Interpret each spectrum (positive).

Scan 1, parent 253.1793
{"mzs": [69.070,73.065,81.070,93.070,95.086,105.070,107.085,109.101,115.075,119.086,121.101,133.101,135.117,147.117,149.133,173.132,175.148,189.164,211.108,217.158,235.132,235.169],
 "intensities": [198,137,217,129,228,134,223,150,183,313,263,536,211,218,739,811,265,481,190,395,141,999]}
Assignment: Level 3: related to the [M+H-H2O]+ ion of 5-hydroxyculmorin, CC1(C)C(O)CCC2(C)C3C(O)CC2(C)C(O)C31, with +O (+15.9949 Da). That gives C15H25O3+. The link is tentative. Retention time: 4.2 min.
Peak assignments: 235.169 C15H23O2+ (H2O lost) | 217.158 C15H21O+ (2 H2O lost) | 175.148 C13H19+ (C2H6O3 lost) | 173.132 C13H17+ (C2H8O3 lost) | 149.133 C11H17+ (C4H8O3 lost) | 147.117 C11H15+ (C4H10O3 lost) | 135.117 C10H15+ (C5H10O3 lost) | 133.101 C10H13+ (C5H12O3 lost) | 121.101 C9H13+ (C6H12O3 lost) | 119.086 C9H11+ (C6H14O3 lost) | 109.101 C8H13+ (C7H12O3 lost) | 107.085 C8H11+ (C7H14O3 lost) | 105.070 C8H9+ (C7H16O3 lost) | 95.086 C7H11+ (C8H14O3 lost) | 93.070 C7H9+ (C8H16O3 lost) | 81.070 C6H9+ (C9H16O3 lost) | 69.070 C5H9+ (C10H16O3 lost)

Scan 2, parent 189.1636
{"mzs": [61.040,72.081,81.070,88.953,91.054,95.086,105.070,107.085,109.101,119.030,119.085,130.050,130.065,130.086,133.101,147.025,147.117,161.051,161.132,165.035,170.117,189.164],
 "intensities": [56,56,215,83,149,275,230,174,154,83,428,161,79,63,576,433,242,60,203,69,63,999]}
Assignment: Composition C14H21+; not identified further. Confidence 0.99. Retention time: 4.2 min.
Peak assignments: 189.164 C14H21+ precursor | 161.132 C12H17+ (C2H4 lost) | 147.117 C11H15+ (C3H6 lost) | 133.101 C10H13+ (C4H8 lost) | 119.085 C9H11+ (C5H10 lost) | 109.101 C8H13+ (C6H8 lost) | 107.085 C8H11+ (C6H10 lost) | 105.070 C8H9+ (C6H12 lost) | 95.086 C7H11+ (C7H10 lost) | 91.054 C7H7+ (C7H14 lost) | 81.070 C6H9+ (C8H12 lost)

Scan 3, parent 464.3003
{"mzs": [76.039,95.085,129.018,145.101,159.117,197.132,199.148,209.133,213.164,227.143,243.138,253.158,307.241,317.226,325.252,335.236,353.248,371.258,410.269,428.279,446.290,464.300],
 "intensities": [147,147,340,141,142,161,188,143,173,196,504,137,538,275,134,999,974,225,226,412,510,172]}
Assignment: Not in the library, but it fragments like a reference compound (CC(CCC(=O)OCCN)C1CCC2C3C(O)CC4CC(O)CCC4(C)C3CC(=O)C12C) offset by +13.9793 = +O -H2. Ion C26H42NO6+, neutral C26H41NO6. The link is tentative. Retention time: 4.2 min.
Peak assignments: 464.300 C26H42NO6+ precursor | 446.290 C26H40NO5+ (H2O lost) | 428.279 C26H38NO4+ (2 H2O lost) | 410.269 C26H36NO3+ (3 H2O lost) | 371.258 C24H35O3+ (C2H7NO3 lost) | 353.248 C24H33O2+ (C2H9NO4 lost) | 335.236 C24H31O+ (C2H11NO5 lost) | 325.252 C23H33O+ (C3H9NO5 lost) | 317.226 C24H29+ (C2H13NO6 lost) | 307.241 C23H31+ (C3H11NO6 lost) | 253.158 C18H21O+ | 243.138 C16H19O2+ | 227.143 C16H19O+ | 213.164 C16H21+ | 199.148 C15H19+ | 197.132 C15H17+ | 159.117 C12H15+ | 95.085 C7H11+ | 76.039 C2H6NO2+

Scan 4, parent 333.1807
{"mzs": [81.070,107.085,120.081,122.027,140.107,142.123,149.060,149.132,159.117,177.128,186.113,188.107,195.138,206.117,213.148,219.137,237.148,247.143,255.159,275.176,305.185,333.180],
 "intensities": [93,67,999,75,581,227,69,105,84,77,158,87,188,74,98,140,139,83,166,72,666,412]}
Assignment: C18H25N2O4+; most likely C18H24N2O4 as [M+H]+. No structure assigned. Confidence 0.74. Retention time: 4.2 min.
Peak assignments: 333.180 C18H25N2O4+ precursor | 305.185 C17H25N2O3+ (CO lost) | 275.176 C16H23N2O2+ (C2H2O2 lost) | 255.159 C14H23O4+ (C4H2N2 lost) | 247.143 C14H19N2O2+ (C4H6O2 lost) | 237.148 C14H21O3+ (C4H4N2O lost) | 219.137 C14H19O2+ (C4H6N2O2 lost) | 213.148 C12H21O3+ (C6H4N2O lost) | 206.117 C12H16NO2+ (C6H9NO2 lost) | 195.138 C12H19O2+ (C6H6N2O2 lost) | 188.107 C12H14NO+ (C6H11NO3 lost) | 186.113 C9H16NO3+ (C9H9NO lost) | 177.128 C12H17O+ (C6H8N2O3 lost) | 159.117 C12H15+ (C6H10N2O4 lost) | 149.132 C11H17+ (C7H8N2O4 lost) | 149.060 C9H9O2+ (C9H16N2O2 lost) | 142.123 C8H16NO+ (C10H9NO3 lost) | 140.107 C8H14NO+ (C10H11NO3 lost) | 120.081 C8H10N+ | 107.085 C8H11+ | 81.070 C6H9+

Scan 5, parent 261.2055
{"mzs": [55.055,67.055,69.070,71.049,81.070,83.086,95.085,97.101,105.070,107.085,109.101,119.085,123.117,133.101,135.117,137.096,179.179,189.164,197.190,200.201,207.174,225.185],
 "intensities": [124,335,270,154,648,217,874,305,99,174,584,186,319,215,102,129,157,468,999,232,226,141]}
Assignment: C14H29O4+; most likely C14H28O4 as [M+H]+. No structure assigned. Confidence 1.00. Retention time: 4.2 min.
Peak assignments: 225.185 C14H25O2+ (2 H2O lost) | 207.174 C14H23O+ (3 H2O lost) | 197.190 C13H25O+ (CH2O2 + H2O lost) | 189.164 C14H21+ (H8O4 lost) | 179.179 C13H23+ (CH6O4 lost) | 137.096 C9H13O+ (C5H16O3 lost) | 135.117 C10H15+ (C4H14O4 lost) | 133.101 C10H13+ (C4H16O4 lost) | 123.117 C9H15+ (C5H14O4 lost) | 119.085 C9H11+ (C5H18O4 lost) | 109.101 C8H13+ (C6H16O4 lost) | 107.085 C8H11+ (C6H18O4 lost) | 105.070 C8H9+ (C6H20O4 lost) | 97.101 C7H13+ (C7H16O4 lost) | 95.085 C7H11+ (C7H18O4 lost) | 83.086 C6H11+ (C8H18O4 lost) | 81.070 C6H9+ (C8H20O4 lost) | 71.049 C4H7O+ (C10H22O3 lost) | 69.070 C5H9+ (C9H20O4 lost) | 67.055 C5H7+ (C9H22O4 lost) | 55.055 C4H7+
Structure candidates for C14H28O4 [M+H]+, most likely first: 2,14-dihydroxytetradecanoic acid, O=C(O)C(O)CCCCCCCCCCCCO 43% | not listed 57%

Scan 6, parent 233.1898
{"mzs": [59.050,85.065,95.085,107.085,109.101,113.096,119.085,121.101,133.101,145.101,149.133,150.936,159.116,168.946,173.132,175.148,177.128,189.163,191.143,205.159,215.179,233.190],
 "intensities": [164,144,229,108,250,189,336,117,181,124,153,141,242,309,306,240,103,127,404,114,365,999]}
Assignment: Composition C16H25O+; not identified further. Confidence 1.00. Retention time: 4.2 min.
Peak assignments: 233.190 C16H25O+ precursor | 215.179 C16H23+ (H2O lost) | 205.159 C14H21O+ (C2H4 lost) | 191.143 C13H19O+ (C3H6 lost) | 189.163 C14H21+ (C2H4O lost) | 177.128 C12H17O+ (C4H8 lost) | 175.148 C13H19+ (C3H6O lost) | 173.132 C13H17+ (C3H8O lost) | 159.116 C12H15+ (C4H10O lost) | 149.133 C11H17+ (C5H8O lost) | 145.101 C11H13+ (C5H12O lost) | 133.101 C10H13+ (C6H12O lost) | 121.101 C9H13+ (C7H12O lost) | 119.085 C9H11+ (C7H14O lost) | 113.096 C7H13O+ (C9H12 lost) | 109.101 C8H13+ (C8H12O lost) | 107.085 C8H11+ (C8H14O lost) | 95.085 C7H11+ (C9H14O lost) | 85.065 C5H9O+ (C11H16 lost) | 59.050 C3H7O+ (C13H18 lost)

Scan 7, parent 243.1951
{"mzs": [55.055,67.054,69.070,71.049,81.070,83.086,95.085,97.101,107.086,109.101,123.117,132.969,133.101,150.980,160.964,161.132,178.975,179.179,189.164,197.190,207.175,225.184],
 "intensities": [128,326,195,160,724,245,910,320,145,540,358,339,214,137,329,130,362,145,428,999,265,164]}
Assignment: C14H27O3+; most likely C14H26O3 as [M+H]+. No structure assigned. Confidence 0.88. Retention time: 4.2 min.
Peak assignments: 225.184 C14H25O2+ (H2O lost) | 207.175 C14H23O+ (2 H2O lost) | 197.190 C13H25O+ (CH2O2 lost) | 189.164 C14H21+ (3 H2O lost) | 179.179 C13H23+ (CH2O2 + H2O lost) | 161.132 C12H17+ (C2H10O3 lost) | 133.101 C10H13+ (C4H14O3 lost) | 123.117 C9H15+ (C5H12O3 lost) | 109.101 C8H13+ (C6H14O3 lost) | 107.086 C8H11+ (C6H16O3 lost) | 97.101 C7H13+ (C7H14O3 lost) | 95.085 C7H11+ (C7H16O3 lost) | 83.086 C6H11+ (C8H16O3 lost) | 81.070 C6H9+ (C8H18O3 lost) | 71.049 C4H7O+ (C10H20O2 lost) | 69.070 C5H9+ (C9H18O3 lost) | 67.054 C5H7+ (C9H20O3 lost) | 55.055 C4H7+ (C10H20O3 lost)
Structure candidates for C14H26O3 [M+H]+, most likely first: 13-keto myristic acid, CC(=O)CCCCCCCCCCCC(=O)O 11% | not listed 89%

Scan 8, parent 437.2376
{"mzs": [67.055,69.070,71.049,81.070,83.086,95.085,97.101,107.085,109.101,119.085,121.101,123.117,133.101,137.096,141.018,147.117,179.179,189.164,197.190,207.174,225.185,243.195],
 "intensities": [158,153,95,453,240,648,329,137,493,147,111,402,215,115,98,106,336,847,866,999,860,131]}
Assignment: C20H37O10+; most likely C20H36O10 as [M+H]+. No structure assigned. Class: Fatty Acyls. Confidence 0.98. Retention time: 4.2 min.
Peak assignments: 243.195 C14H27O3+ (C6H10O7 lost) | 225.185 C14H25O2+ | 207.174 C14H23O+ | 197.190 C13H25O+ | 189.164 C14H21+ | 179.179 C13H23+ | 147.117 C11H15+ | 141.018 C6H5O4+ | 137.096 C9H13O+ | 133.101 C10H13+ | 123.117 C9H15+ | 121.101 C9H13+ | 119.085 C9H11+ | 109.101 C8H13+ | 107.085 C8H11+ | 97.101 C7H13+ | 95.085 C7H11+ | 83.086 C6H11+ | 81.070 C6H9+ | 71.049 C4H7O+ | 69.070 C5H9+ | 67.055 C5H7+

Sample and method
Organism: Homo sapiens
Acquired on: Q Exactive
Study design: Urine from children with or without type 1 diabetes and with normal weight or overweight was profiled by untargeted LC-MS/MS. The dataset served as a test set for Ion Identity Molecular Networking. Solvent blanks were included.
Material: urine
Method: C18 RP-UHPLC, positive mode, Q Exactive
Project: IIN - Seed Urine Data
Keywords: Urine, Diabetes, Human
